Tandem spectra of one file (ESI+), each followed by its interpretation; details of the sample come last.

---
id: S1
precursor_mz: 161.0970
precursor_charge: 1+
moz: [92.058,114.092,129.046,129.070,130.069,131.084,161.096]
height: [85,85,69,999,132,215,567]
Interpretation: Fragments: 131.084 C10H11+, 129.070 C10H9+. Ion formula C11H13O+; adduct and structure open. Retention 2.6 min.

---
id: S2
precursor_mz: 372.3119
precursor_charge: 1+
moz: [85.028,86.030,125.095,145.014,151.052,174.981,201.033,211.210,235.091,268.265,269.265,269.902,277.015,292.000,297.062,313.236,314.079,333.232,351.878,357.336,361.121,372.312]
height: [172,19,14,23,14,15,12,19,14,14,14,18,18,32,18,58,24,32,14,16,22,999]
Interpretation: Ion formula C21H42NO4+; adduct and structure open. Likely class: Fatty Acyls. Retention 3.9 min.

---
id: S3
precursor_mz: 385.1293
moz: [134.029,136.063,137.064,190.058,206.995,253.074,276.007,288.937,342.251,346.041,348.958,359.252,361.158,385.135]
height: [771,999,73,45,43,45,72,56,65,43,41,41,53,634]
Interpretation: Unassigned. Retention 0.8 min.

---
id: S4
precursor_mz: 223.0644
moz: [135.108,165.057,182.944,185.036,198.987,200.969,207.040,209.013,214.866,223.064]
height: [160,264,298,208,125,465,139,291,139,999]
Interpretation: Unassigned. Retention 3.9 min.

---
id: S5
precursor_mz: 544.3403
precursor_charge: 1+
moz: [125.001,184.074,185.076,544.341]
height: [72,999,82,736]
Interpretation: Ion C28H51NO7P+, likely [M+H]+ of C28H50NO7P; structure open. Likely class: Glycerophospholipids. Retention 4.0 min.

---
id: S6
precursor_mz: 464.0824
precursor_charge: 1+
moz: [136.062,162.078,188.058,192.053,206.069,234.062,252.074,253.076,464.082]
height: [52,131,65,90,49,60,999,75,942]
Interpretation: 2-[[9-[(2S,3S,4R,5R)-3,4-dihydroxy-5-(phosphonooxymethyl)oxolan-2-yl]purin-6-yl]amino]butanedioic acid, C14H18N5O11P, [M+H]+, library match (level 2). SMILES O=C(O)CC(Nc1ncnc2c1ncn2C1OC(COP(=O)(O)O)C(O)C1O)C(=O)O. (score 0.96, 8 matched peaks). Retention 1.6 min.

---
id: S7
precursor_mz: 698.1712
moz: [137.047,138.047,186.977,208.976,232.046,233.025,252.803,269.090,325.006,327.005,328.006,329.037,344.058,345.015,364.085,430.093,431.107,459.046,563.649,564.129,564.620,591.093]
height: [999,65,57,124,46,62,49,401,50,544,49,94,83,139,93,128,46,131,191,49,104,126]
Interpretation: Unassigned. Retention 1.1 min.

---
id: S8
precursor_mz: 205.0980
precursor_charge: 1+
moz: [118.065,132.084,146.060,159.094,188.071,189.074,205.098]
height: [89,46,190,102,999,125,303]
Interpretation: Main product ions: 188.071 C11H10NO2+, 146.060 C9H8NO+. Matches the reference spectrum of Tryptophan. Formula C11H12N2O2, ion [M+H]+, structure c1[nH]c2ccccc2c1CC(N)C(=O)O. Ambiguous: O=C(O)CNCc1c[nH]c2ccccc12 fits too. Class: Organoheterocyclic compounds > Indoles and derivatives. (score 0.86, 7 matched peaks). Retention 1.8 min.

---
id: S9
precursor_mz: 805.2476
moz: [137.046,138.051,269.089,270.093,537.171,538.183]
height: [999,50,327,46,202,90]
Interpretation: No annotation. Retention 1.1 min.

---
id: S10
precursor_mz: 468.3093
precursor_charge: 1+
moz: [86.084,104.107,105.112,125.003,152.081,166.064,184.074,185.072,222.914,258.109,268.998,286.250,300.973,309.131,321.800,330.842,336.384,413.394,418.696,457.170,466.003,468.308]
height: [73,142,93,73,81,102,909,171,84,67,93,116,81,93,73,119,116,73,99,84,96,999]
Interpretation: Fragment formulas: 258.109 C8H21NO6P+, 166.064 C12H8N+, 104.107 C5H14NO+. [M+H]+ of LPC 14:0, C22H46NO7P (rule-based lipid annotation). The spectrum gives chain length, not branching or attachment site. Retention 3.6 min.

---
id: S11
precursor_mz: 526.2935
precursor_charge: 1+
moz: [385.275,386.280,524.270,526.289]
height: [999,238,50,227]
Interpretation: Level 3: LPE 22:6 | C27H44NO7P | [M+H]+. Retention 4.0 min.

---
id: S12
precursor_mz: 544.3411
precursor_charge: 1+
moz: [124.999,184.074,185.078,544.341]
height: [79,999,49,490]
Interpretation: Ion C28H51NO7P+, likely [M+H]+ of C28H50NO7P; structure open. Likely class: Glycerophospholipids. Retention 4.0 min.

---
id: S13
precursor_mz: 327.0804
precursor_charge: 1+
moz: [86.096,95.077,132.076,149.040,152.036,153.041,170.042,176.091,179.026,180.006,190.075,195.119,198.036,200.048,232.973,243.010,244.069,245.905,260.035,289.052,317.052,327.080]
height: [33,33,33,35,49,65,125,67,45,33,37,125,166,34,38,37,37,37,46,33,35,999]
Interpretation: Ion formula C11H16N2NaO8+; adduct and structure open. This ion alone may not settle the call. Retention 0.6 min.

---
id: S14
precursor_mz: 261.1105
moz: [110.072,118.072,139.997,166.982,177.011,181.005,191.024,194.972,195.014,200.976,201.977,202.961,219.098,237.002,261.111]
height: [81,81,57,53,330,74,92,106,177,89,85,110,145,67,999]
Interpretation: Unassigned. Retention 2.2 min.

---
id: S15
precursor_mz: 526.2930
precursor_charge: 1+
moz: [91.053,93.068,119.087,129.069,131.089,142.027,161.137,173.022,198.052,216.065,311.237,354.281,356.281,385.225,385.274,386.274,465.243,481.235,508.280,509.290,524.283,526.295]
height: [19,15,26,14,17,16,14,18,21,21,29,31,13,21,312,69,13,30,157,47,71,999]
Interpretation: Fragments: 508.280 C27H43NO6P+, 481.235 C25H38O7P+, 385.274 C25H37O3+, 354.281 C24H36NO+, 311.237 C22H31O+, 198.052 C5H13NO5P+. Level 3: LPE 22:6 | C27H44NO7P | [M+H]+. Retention 4.1 min.

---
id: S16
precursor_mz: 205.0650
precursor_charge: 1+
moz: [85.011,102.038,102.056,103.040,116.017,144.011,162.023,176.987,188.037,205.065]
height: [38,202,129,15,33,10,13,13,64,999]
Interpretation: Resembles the [M+H]+ spectrum of Cys-gly (NC(CS)C(=O)NCC(=O)O, m/z 179.0485); the precursor differs by +C2H2. That gives C7H12N2O3S ([M+H]+). Probably C2H2 more (two carbons and a double bond); the site is not known. Treat the relationship as a lead only. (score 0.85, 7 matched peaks). Retention 0.7 min.

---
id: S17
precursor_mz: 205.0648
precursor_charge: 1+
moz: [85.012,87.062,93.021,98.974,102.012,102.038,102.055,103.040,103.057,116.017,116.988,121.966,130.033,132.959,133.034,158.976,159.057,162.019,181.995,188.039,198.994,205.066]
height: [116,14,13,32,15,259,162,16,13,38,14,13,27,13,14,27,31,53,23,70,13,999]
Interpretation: Ion C7H13N2O3S+, likely [M+H]+ of C7H12N2O3S; structure open. Likely class: Carboxylic acids and derivatives. Retention 0.6 min.
Ranked candidates for C7H12N2O3S [M+H]+: 2-[(2-methyl-1,3-thiazolidine-4-carbonyl)amino]acetic acid, CC1NC(C(=O)NCC(=O)O)CS1 30%; not listed 70%

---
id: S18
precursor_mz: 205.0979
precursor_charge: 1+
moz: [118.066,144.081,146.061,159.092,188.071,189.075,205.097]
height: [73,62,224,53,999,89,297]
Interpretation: Assigned ions: 188.071 C11H10NO2+, 146.061 C9H8NO+, 144.081 C10H10N+, 118.066 C8H8N+. Tryptophan, C11H12N2O2, [M+H]+, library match (level 2). SMILES NC(Cc1c[nH]c2ccccc12)C(=O)O Alternative with the same formula: O=C(O)CNCc1c[nH]c2ccccc12. Class: Indoles and derivatives. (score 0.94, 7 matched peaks). Retention 1.8 min.

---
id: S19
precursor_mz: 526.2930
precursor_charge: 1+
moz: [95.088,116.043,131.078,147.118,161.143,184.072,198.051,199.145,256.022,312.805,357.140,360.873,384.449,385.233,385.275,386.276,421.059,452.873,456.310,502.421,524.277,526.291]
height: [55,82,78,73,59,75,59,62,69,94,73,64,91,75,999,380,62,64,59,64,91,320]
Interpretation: Assigned ions: 385.275 C25H37O3+, 198.051 C5H13NO5P+, 184.072 C5H15NO4P+. Ion formula C27H45NO7P+; adduct and structure open. Likely class: Glycerophospholipids. Retention 4.0 min.

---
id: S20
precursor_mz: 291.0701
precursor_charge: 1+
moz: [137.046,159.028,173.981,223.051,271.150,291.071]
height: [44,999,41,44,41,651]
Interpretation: Inosine, O=c1nc[nH]c2c1ncn2C1OC(CO)C(O)C1O; C10H12N4O5, [M+Na]+. No standard was run. Likely class: Purine nucleosides. Retention 1.0 min.
Ranked candidates for C10H12N4O5 [M+Na]+: Inosine, O=c1nc[nH]c2c1ncn2C1OC(CO)C(O)C1O 90%; not listed 10%

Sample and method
Sample origin: Mus musculus
Acquired on: maXis
Run details: health: autism spectrum disorder model
Dataset: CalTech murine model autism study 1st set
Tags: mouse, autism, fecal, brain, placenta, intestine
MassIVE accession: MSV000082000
